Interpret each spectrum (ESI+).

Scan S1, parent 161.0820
    161.082   100.0 (precursor)
    121.064   68.6 (C6H7N3+•)
    120.056   52.3 (C6H6N3+ (C2H3N lost))
    93.045   18.7 (C5H5N2+ (C3H4N2 lost))
    79.030   15.6 (C4H3N2+ (C4H6N2 lost))
    134.071   14.6 (C7H8N3+ (HCN lost))
    105.070   9.5
    119.086   7.5
    133.101   7.2
    138.066   7.2
    119.061   3.7 (C7H7N2+ (CH2N2 lost))
    107.061   3.7 (C6H7N2+ (C2H2N2 lost))
    96.045   2.9
    95.061   2.9 (C5H7N2+ (C3H2N2 lost))
    108.056   2.8 (C5H6N3+ (C3H3N lost))
    91.055   2.3
    133.065   2.3
    146.072   2.2
    111.056   2.1
    81.045   1.7
    143.085   1.7
    92.050   1.6
    144.056   1.2
    122.071   1.2
    93.070   1.0
    132.056   1.0
    94.040   0.9
    146.060   0.9
    94.053   0.8
    135.067   0.8
    136.050   0.7
    80.050   0.7
Which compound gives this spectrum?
Composition C8H9N4+; not identified further. (p = 1.00). Elutes at 11.1 min.

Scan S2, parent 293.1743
    233.153   100.0 (C15H21O2+ (C2H4O2 lost))
    101.060   97.2 (C5H9O2+)
    129.055   90.2 (C6H9O3+)
    261.148   88.9 (C16H21O3+ (CH4O lost))
    191.106   23.5 (C12H15O2+)
    293.175   3.7 (precursor)
    204.114   2.9
    233.191   2.5
    95.086   2.1
    81.070   2.0
    219.137   2.0
    109.101   1.8
    135.080   1.7
    121.101   1.7
    149.060   1.6
    159.117   1.5
    135.117   1.5
    107.086   1.4
    275.200   1.3
    93.070   1.3
    133.101   1.3
    109.065   1.3
    147.117   1.2
    145.101   1.2
    105.070   1.2
    173.133   1.2
    163.111   1.1
    149.096   1.1
    147.065   1.0
    177.127   1.0
Annotation?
Ion C17H25O4+, likely [M+H]+ of C17H24O4; structure open. (p = 1.00). Elutes at 10.6 min.
Candidates for C17H24O4 [M+H]+, with the chance of each: COC(=O)CCCC(=O)c1cc(C(C)C)c(OC)cc1C, p=11%; methyl 5-(4-ethoxy-2,3,6-trimethylphenyl)-5-oxopentanoate, CCOc1cc(C)c(C(=O)CCCC(=O)OC)c(C)c1C, p=6%; not listed, p=83%

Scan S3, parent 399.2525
    399.255   100.0 (precursor)
    121.101   48.9
    133.101   44.3
    107.086   43.1 (C8H11+)
    95.086   41.4 (C7H11+)
    119.086   37.2 (C9H11+)
    381.242   33.1 (C25H33O3+ (H2O lost))
    145.101   32.8
    109.101   31.6 (C8H13+)
    93.070   31.2 (C7H9+)
    159.117   30.5
    81.070   29.2 (C6H9+)
    105.070   28.4 (C8H9+)
    149.096   27.3
    269.081   25.7
    135.081   25.1
    135.117   24.4 (C10H15+)
    147.117   22.6 (C11H15+)
    157.101   22.5
    339.232   22.2 (C23H31O2+ (C2H4O2 lost))
    175.112   21.0 (C12H15O+)
    171.117   20.6 (C13H15+)
    85.065   20.4 (C5H9O+)
    173.133   20.2 (C13H17+)
    161.096   19.9
    161.133   19.9 (C12H17+)
    187.112   19.4
    367.228   19.1 (C24H31O3+ (CH4O lost))
    109.065   19.0 (C7H9O+)
    131.086   18.0 (C10H11+)
    123.117   17.9 (C9H15+)
    325.146   17.8
    325.212   17.6
    123.081   17.0
    367.188   16.8
    91.055   16.7 (C7H7+)
What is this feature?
Composition C25H35O4+; not identified further. (p = 1.00). Elutes at 10.7 min.

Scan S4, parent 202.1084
    161.082   100.0 (C8H9N4+ (C2H3N lost))
    202.109   32.6 (precursor)
    179.093   18.8
    120.056   18.3 (C6H6N3+ (C4H6N2 lost))
    93.045   9.4 (C5H5N2+)
    79.030   8.6 (C4H3N2+)
    134.071   5.7 (C7H8N3+ (C3H4N2 lost))
    121.064   5.7
    162.090   3.2
    175.098   2.8
    119.061   2.6
    136.087   2.5
    95.061   2.2
    150.066   1.9
    160.120   1.9
    146.104   1.9
    96.045   1.9
    81.045   1.7
    107.061   1.6
    122.071   1.6
    92.050   1.3
    175.032   1.2
    108.056   1.1
    83.061   1.0
    149.082   1.0
Identity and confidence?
Composition C10H12N5+; not identified further. (p = 0.99). Elutes at 11.2 min.

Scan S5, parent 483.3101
    483.313   100.0 (precursor)
    89.060   65.4
    95.086   64.6 (C7H11+)
    101.060   57.4 (C5H9O2+)
    121.101   54.5
    133.101   50.5
    109.102   49.5 (C8H13+)
    228.204   47.4
    107.086   46.1 (C8H11+)
    81.071   45.3 (C6H9+)
    119.086   44.2 (C9H11+)
    215.143   42.2 (C15H19O+)
    133.086   39.4
    145.101   37.0
    227.200   36.6
    131.085   36.6 (C10H11+)
    147.117   34.5 (C11H15+)
    93.070   33.7 (C7H9+)
    173.132   31.6 (C13H17+)
    161.096   30.9
    157.101   30.7
    187.148   30.7 (C14H19+)
    159.117   29.8
    451.288   29.5
    465.302   28.1 (C30H41O4+ (H2O lost))
    105.070   27.6 (C8H9+)
    115.039   27.1 (C5H7O3+)
    135.117   26.6 (C10H15+)
    171.117   25.2 (C13H15+)
    123.117   24.7 (C9H15+)
    175.112   24.4 (C12H15O+)
    185.132   24.2 (C14H17+)
    149.096   23.9
    173.096   23.7
    187.112   22.7
    143.085   22.3 (C11H11+)
What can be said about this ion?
Best ion formula, uncertain: C30H43O5+. (p = 0.52). Elutes at 10.9 min.

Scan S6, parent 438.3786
    89.060   100.0
    133.086   54.3
    239.149   27.8 (C10H23O6+)
    227.200   22.8 (C14H27O2+)
    421.352   21.7 (C23H49O6+ (NH3 lost))
    85.102   12.8 (C6H13+)
    177.112   10.2
    151.097   5.4 (C6H15O4+)
    109.102   5.3 (C8H13+)
    121.101   5.2
    97.102   4.3 (C7H13+)
    271.264   4.3
    145.101   4.2
    161.132   4.2 (C12H17+)
    159.117   4.2
    95.086   4.2 (C7H11+)
    81.070   3.9
    105.070   3.7
    117.091   3.6
    201.164   3.5
    107.086   3.3
    219.174   3.3
    195.122   3.2
    83.086   3.1
    111.118   3.0
    197.131   2.7
    365.234   2.7
    93.070   2.3
    151.113   2.3
    171.117   2.3
    131.086   2.3
    119.086   2.2
    165.128   2.2
    157.102   2.2
    173.133   2.1
    227.237   2.1
Best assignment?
Ion C23H52NO6+, likely [M+NH4]+ of C23H48O6; structure open. (p = 0.92). Elutes at 11.1 min.
Candidates for C23H48O6 [M+NH4]+, with the chance of each: 2-[2-[2-[2-(2-tridecoxyethoxy)ethoxy]ethoxy]ethoxy]ethanol, CCCCCCCCCCCCCOCCOCCOCCOCCOCCO, p=45%; not listed, p=55%

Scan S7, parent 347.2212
    347.222   100.0 (precursor)
    315.196   93.4 (C20H27O3+ (CH4O lost))
    297.184   54.8
    287.201   50.0 (C19H27O2+ (C2H4O2 lost))
    273.185   49.7 (C18H25O2+ (C3H6O2 lost))
    269.190   44.4 (C19H25O+ (C2H6O3 lost))
    95.086   42.2 (C7H11+)
    107.086   38.0 (C8H11+)
    121.101   37.6
    157.101   37.6
    133.101   36.6
    329.210   36.4
    119.086   35.5 (C9H11+)
    159.117   34.9
    109.102   33.5 (C8H13+)
    81.070   30.6 (C6H9+)
    145.101   29.8
    213.128   29.4 (C15H17O+)
    147.117   27.5 (C11H15+)
    199.112   27.3 (C14H15O+)
    185.133   27.3 (C14H17+)
    135.081   26.3
    171.117   26.3 (C13H15+)
    173.133   26.3 (C13H17+)
    93.070   26.2 (C7H9+)
    287.165   23.4 (C18H23O3+ (C3H8O lost))
    105.070   22.7 (C8H9+)
    255.174   22.3 (C18H23O+ (C3H8O3 lost))
    227.143   21.8 (C16H19O+)
    149.096   21.6
    123.117   21.5 (C9H15+)
    255.139   21.4
    209.133   21.2
    199.148   21.1 (C15H19+)
    329.248   20.8
    161.096   20.8
What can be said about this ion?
Composition C21H31O4+; not identified further. (p = 1.00). Elutes at 10.5 min.

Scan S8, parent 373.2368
    373.237   100.0 (precursor)
    341.211   67.3 (C22H29O3+ (CH4O lost))
    107.086   64.6 (C8H11+)
    95.086   64.2 (C7H11+)
    133.101   55.6
    119.086   53.3 (C9H11+)
    313.216   53.2 (C21H29O2+ (C2H4O2 lost))
    93.070   47.9 (C7H9+)
    81.070   47.8 (C6H9+)
    121.101   47.2
    147.117   45.6 (C11H15+)
    109.101   43.1 (C8H13+)
    159.117   42.3
    145.101   42.1
    355.226   36.8
    125.096   36.3 (C8H13O+)
    135.080   36.1
    105.070   34.8 (C8H9+)
    131.086   34.2 (C10H11+)
    355.264   33.3
    171.116   33.2 (C13H15+)
    323.200   33.1 (C22H27O2+ (CH6O2 lost))
    149.096   32.1
    157.101   31.7
    135.117   31.3 (C10H15+)
    83.086   31.2 (C6H11+)
    161.096   30.2
    111.081   29.0 (C7H11O+)
    295.205   28.1 (C21H27O+ (C2H6O3 lost))
    91.055   27.8 (C7H7+)
    161.132   27.3 (C12H17+)
    173.133   26.0 (C13H17+)
    327.232   25.6 (C22H31O2+ (CH2O2 lost))
    299.201   25.1 (C20H27O2+ (C3H6O2 lost))
    97.102   24.9 (C7H13+)
    123.117   24.7 (C9H15+)
Best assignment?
Ion C23H33O4+, likely [M+H]+ of C23H32O4; structure open. (p = 0.73). Elutes at 10.7 min.

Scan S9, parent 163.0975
    122.071   100.0 (C6H8N3+ (C2H3N lost))
    163.098   84.7 (precursor)
    136.087   44.1 (C7H10N3+ (HCN lost))
    81.045   33.8 (C4H5N2+ (C4H6N2 lost))
    97.076   18.9 (C5H9N2+ (C3H2N2 lost))
    140.082   13.2
    95.061   12.9 (C5H7N2+ (C3H4N2 lost))
    123.079   12.4
    82.053   11.7
    121.076   4.4 (C7H9N2+ (CH2N2 lost))
    98.072   2.7
    107.086   2.0
    120.056   1.9
    146.071   1.8
    79.030   1.8
    121.102   1.6
    105.070   1.5
    135.080   1.4
    93.070   1.4
    121.064   1.3
    105.045   1.3
    110.072   1.2
    135.117   1.2
    107.061   1.2
    145.101   1.2
    117.070   1.1
Which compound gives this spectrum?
Composition C8H11N4+; not identified further. (p = 1.00). Elutes at 11.2 min.

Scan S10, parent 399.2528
    399.253   100.0 (precursor)
    133.101   46.9
    381.241   40.4
    95.086   39.9 (C7H11+)
    107.086   35.1 (C8H11+)
    121.101   34.2
    145.101   33.1
    119.086   32.5 (C9H11+)
    159.117   30.4
    81.070   29.5 (C6H9+)
    109.102   27.3 (C8H13+)
    105.070   26.9 (C8H9+)
    93.070   26.4 (C7H9+)
    147.117   25.1 (C11H15+)
    367.227   24.3 (C24H31O3+ (CH4O lost))
    157.101   24.1
    339.232   23.3 (C23H31O2+ (C2H4O2 lost))
    171.117   22.4 (C13H15+)
    123.117   21.7 (C9H15+)
    135.117   21.4 (C10H15+)
    123.081   20.8
    149.096   20.7
    163.112   19.7 (C11H15O+)
    185.132   18.8 (C14H17+)
    187.148   18.6 (C14H19+)
    109.065   18.2 (C7H9O+)
    161.096   18.1
    325.216   18.1
    135.080   17.6
    183.117   16.9 (C14H15+)
    91.055   16.4 (C7H7+)
    131.086   16.3 (C10H11+)
    149.133   16.3 (C11H17+)
    161.132   16.0 (C12H17+)
    199.112   15.5 (C14H15O+)
    187.111   15.5
What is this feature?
Composition C25H35O4+; not identified further. (p = 1.00). Elutes at 10.8 min.

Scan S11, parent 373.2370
    341.211   100.0 (C22H29O3+ (CH4O lost))
    373.236   80.7 (precursor)
    91.058   50.9
    281.153   42.4
    357.067   41.1
    287.007   40.3
    309.149   31.2
    313.179   31.0 (C20H25O3+ (C3H8O lost))
    95.086   30.2 (C7H11+)
    341.173   25.6
    81.070   24.8 (C6H9+)
    133.101   23.8
    107.086   23.8 (C8H11+)
    253.158   23.2 (C18H21O+)
    121.101   23.1
    159.117   22.8
    119.086   22.8 (C9H11+)
    313.216   21.7 (C21H29O2+ (C2H4O2 lost))
    145.101   21.6
    185.132   21.1 (C14H17+)
    93.070   20.0 (C7H9+)
    109.101   19.8 (C8H13+)
    157.101   19.5
    355.226   19.3
    105.070   19.0 (C8H9+)
    183.116   18.6 (C14H15+)
    171.117   17.4 (C13H15+)
    239.143   15.6 (C17H19O+)
    270.976   15.6
    135.117   15.4 (C10H15+)
    147.117   15.3 (C11H15+)
    123.117   15.2 (C9H15+)
    161.096   14.9
    149.096   14.3
    131.085   14.3 (C10H11+)
    235.149   14.2
What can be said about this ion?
Composition C23H33O4+; not identified further. (p = 1.00). Elutes at 10.5 min.

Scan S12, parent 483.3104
    483.309   100.0 (precursor)
    109.101   64.7 (C8H13+)
    95.086   64.5 (C7H11+)
    133.101   61.2
    121.101   54.1
    107.086   53.1 (C8H11+)
    81.070   52.1 (C6H9+)
    145.101   52.0
    119.086   50.0 (C9H11+)
    159.116   44.7
    105.070   43.6 (C8H9+)
    228.204   42.6
    147.117   40.8 (C11H15+)
    123.117   38.8 (C9H15+)
    173.133   38.6 (C13H17+)
    157.101   35.2
    163.112   35.2 (C11H15O+)
    93.070   34.6 (C7H9+)
    171.117   34.0 (C13H15+)
    149.096   33.6
    465.299   33.4 (C30H41O4+ (H2O lost))
    135.117   33.0 (C10H15+)
    161.132   31.7 (C12H17+)
    227.200   30.9
    215.143   30.4 (C15H19O+)
    131.086   30.1 (C10H11+)
    135.081   29.0
    109.065   28.6 (C7H9O+)
    187.148   28.6 (C14H19+)
    89.060   27.8
    173.096   26.9
    189.127   26.8 (C13H17O+)
    175.112   26.7 (C12H15O+)
    213.128   26.1 (C15H17O+)
    185.133   25.9
    123.080   24.8
Which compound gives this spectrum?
Level 3: related to the [M+H]+ ion of a known compound, CC1(C(=O)O)CCC2(C)CCC3(C)C(=C2C1)CC(=O)C1C2(C)CCC(=O)C(C)(C)C2CCC13C, with +O -H2 (+13.9793 Da). 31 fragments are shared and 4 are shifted. So [M+H]+ of C30H42O5. Likely change: CH2 oxidized to a carbonyl. The scaffold is a hypothesis. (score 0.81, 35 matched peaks). Elutes at 10.8 min.

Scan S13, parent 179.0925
    137.082   100.0 (C6H9N4+ (C2H2O lost))
    95.061   22.8 (C5H7N2+ (C3H4N2O lost))
    179.094   17.3 (precursor)
    161.082   5.9 (C8H9N4+ (H2O lost))
    120.056   5.3 (C6H6N3+ (C2H5NO lost))
    110.071   4.4 (C5H8N3+ (C3H3NO lost))
    138.103   4.3
    136.087   3.6
    81.045   3.4
    138.066   3.3
    162.103   3.3
    97.040   2.9
    96.056   2.8
    119.086   2.7
    133.101   2.6
    124.087   2.1
    123.080   1.8
    141.066   1.7
    97.076   1.7
    121.076   1.6
    111.092   1.6
    105.070   1.5
    161.096   1.5
    83.061   1.5
    95.086   1.4
    109.101   1.3
    122.071   1.3
    109.065   1.1
    91.055   1.1
    112.087   1.0
    152.082   1.0
Best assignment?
Composition C8H11N4O+; not identified further. (p = 1.00). Elutes at 11.3 min.

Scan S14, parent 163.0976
    122.071   100.0 (C6H8N3+ (C2H3N lost))
    163.098   85.3 (precursor)
    136.087   41.2 (C7H10N3+ (HCN lost))
    81.045   33.9 (C4H5N2+ (C4H6N2 lost))
    97.076   20.3 (C5H9N2+ (C3H2N2 lost))
    140.082   13.7
    82.053   12.2
    95.061   11.6 (C5H7N2+ (C3H4N2 lost))
    123.079   10.9
    121.076   5.2 (C7H9N2+ (CH2N2 lost))
    98.072   2.5
    107.086   2.1
    146.071   1.9
    105.045   1.6
    107.061   1.5
    79.030   1.4
    120.056   1.3
    121.101   1.3
    145.101   1.2
    135.080   1.1
    110.072   1.0
What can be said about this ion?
Composition C8H11N4+; not identified further. (p = 1.00). Elutes at 11.1 min.

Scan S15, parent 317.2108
    317.211   100.0 (precursor)
    285.185   53.2 (C19H25O2+ (CH4O lost))
    257.154   52.6 (C17H21O2+ (C3H8O lost))
    299.200   49.6 (C20H27O2+ (H2O lost))
    257.190   48.5 (C18H25O+ (C2H4O2 lost))
    133.101   32.3
    119.086   29.7 (C9H11+)
    183.117   29.3 (C14H15+)
    285.149   29.0
    145.101   28.6
    215.143   27.3 (C15H19O+)
    95.086   27.0 (C7H11+)
    229.122   26.3 (C15H17O2+ (C5H12O lost))
    197.133   26.1 (C15H17+)
    243.138   24.1 (C16H19O2+ (C4H10O lost))
    159.117   24.1
    107.086   24.0 (C8H11+)
    225.164   23.8 (C17H21+ (C3H8O3 lost))
    271.206   23.7 (C19H27O+ (CH2O2 lost))
    121.101   22.5
    109.101   22.4 (C8H13+)
    187.112   22.2
    81.070   21.6 (C6H9+)
    243.174   21.0 (C17H23O+ (C3H6O2 lost))
    239.179   20.6 (C18H23+ (C2H6O3 lost))
    201.127   20.5 (C14H17O+)
    173.096   20.3
    173.133   20.2 (C13H17+)
    157.101   20.1
    147.117   19.7 (C11H15+)
    93.070   18.9 (C7H9+)
    123.117   18.0 (C9H15+)
    105.070   17.4 (C8H9+)
    185.133   17.4 (C14H17+)
    171.117   17.0 (C13H15+)
    169.101   16.7 (C13H13+)
Best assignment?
Composition C20H29O3+; not identified further. (p = 1.00). Elutes at 10.5 min.

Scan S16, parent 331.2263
    331.227   100.0 (precursor)
    299.201   86.9 (C20H27O2+ (CH4O lost))
    271.206   67.7 (C19H27O+ (C2H4O2 lost))
    313.180   41.7
    133.101   33.8
    119.086   30.7 (C9H11+)
    313.216   30.2 (C21H29O2+ (H2O lost))
    95.086   29.7 (C7H11+)
    107.086   26.5 (C8H11+)
    145.101   25.3
    121.101   25.1
    197.133   24.9 (C15H17+)
    271.170   24.7 (C18H23O2+ (C3H8O lost))
    81.070   23.9 (C6H9+)
    159.117   23.0
    183.117   22.2 (C14H15+)
    109.101   21.9 (C8H13+)
    253.195   21.8 (C19H25+ (C2H6O3 lost))
    257.190   21.6
    157.101   21.5
    215.143   20.5 (C15H19O+)
    93.070   20.4 (C7H9+)
    147.117   20.0 (C11H15+)
    161.096   20.0
    105.070   19.9 (C8H9+)
    185.132   19.8 (C14H17+)
    257.154   19.5 (C17H21O2+ (C4H10O lost))
    239.179   19.3
    281.190   18.9 (C20H25O+ (CH6O2 lost))
    171.117   18.3 (C13H15+)
    211.148   18.2 (C16H19+)
    299.165   17.6
    131.086   16.9 (C10H11+)
    201.127   16.8 (C14H17O+)
    123.117   16.4 (C9H15+)
    135.081   16.4
Best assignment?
Composition C21H31O3+; not identified further. (p = 1.00). Elutes at 10.6 min.

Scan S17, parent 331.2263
    331.227   100.0 (precursor)
    271.205   71.6 (C19H27O+ (C2H4O2 lost))
    299.200   70.9
    253.195   19.4 (C19H25+ (C2H6O3 lost))
    133.101   18.9
    149.096   18.1
    175.111   18.1 (C12H15O+)
    95.086   17.9 (C7H11+)
    159.117   17.3
    145.101   16.3
    119.086   15.9 (C9H11+)
    81.070   15.3 (C6H9+)
    93.070   15.0 (C7H9+)
    257.190   14.9 (C18H25O+ (C3H6O2 lost))
    107.086   14.5 (C8H11+)
    109.101   14.4 (C8H13+)
    157.101   13.6
    313.217   13.2 (C21H29O2+ (H2O lost))
    239.180   13.2 (C18H23+ (C3H8O3 lost))
    105.070   13.1 (C8H9+)
    215.143   12.3 (C15H19O+)
    147.117   12.0 (C11H15+)
    121.101   11.9
    183.116   11.5 (C14H15+)
    173.133   11.4 (C13H17+)
    171.117   10.9 (C13H15+)
    123.080   10.9
    281.189   10.7
    131.086   10.1 (C10H11+)
    199.148   9.9 (C15H19+)
    197.132   9.9 (C15H17+)
    271.171   9.4 (C18H23O2+ (C3H8O lost))
    187.112   9.1
    299.165   9.1
    163.112   9.0 (C11H15O+)
    189.127   8.8 (C13H17O+)
Which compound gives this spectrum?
Composition C21H31O3+; not identified further. (p = 1.00). Elutes at 10.8 min.

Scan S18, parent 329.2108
    329.211   100.0 (precursor)
    297.185   62.4 (C20H25O2+ (CH4O lost))
    269.190   49.5 (C19H25O+ (C2H4O2 lost))
    95.086   31.4 (C7H11+)
    213.127   31.2 (C15H17O+)
    269.154   30.9 (C18H21O2+ (C3H8O lost))
    311.200   29.2 (C21H27O2+ (H2O lost))
    255.138   28.3 (C17H19O2+ (C4H10O lost))
    255.174   27.0 (C18H23O+ (C3H6O2 lost))
    133.101   25.5
    119.086   25.1 (C9H11+)
    145.101   24.7
    209.133   23.7 (C16H17+)
    297.149   23.5
    109.101   23.4 (C8H13+)
    171.116   23.4 (C13H15+)
    81.070   23.1 (C6H9+)
    199.112   22.8 (C14H15O+)
    149.096   22.2
    93.070   21.4 (C7H9+)
    157.101   20.8
    107.086   20.6 (C8H11+)
    195.117   20.6 (C15H15+)
    105.070   20.5 (C8H9+)
    131.086   19.3 (C10H11+)
    185.132   18.3 (C14H17+)
    251.179   18.3
    121.101   18.2
    187.112   18.2
    227.143   18.1 (C16H19O+)
    173.096   18.1
    101.060   18.0 (C5H9O2+)
    129.055   17.9 (C6H9O3+)
    161.096   17.1
    159.117   16.7
    241.122   16.6 (C16H17O2+ (C5H12O lost))
Annotation?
Composition C21H29O3+; not identified further. (p = 1.00). Elutes at 10.5 min.

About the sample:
Source given for the study: environmental samples
MS platform: Q Exactive
Preparation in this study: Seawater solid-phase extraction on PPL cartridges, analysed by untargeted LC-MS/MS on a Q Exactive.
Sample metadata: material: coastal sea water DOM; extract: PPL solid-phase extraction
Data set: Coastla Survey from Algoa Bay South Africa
Keywords: DOM, South Africa, Algoa Bay, Environmental Metabolomics, NTS
Accession: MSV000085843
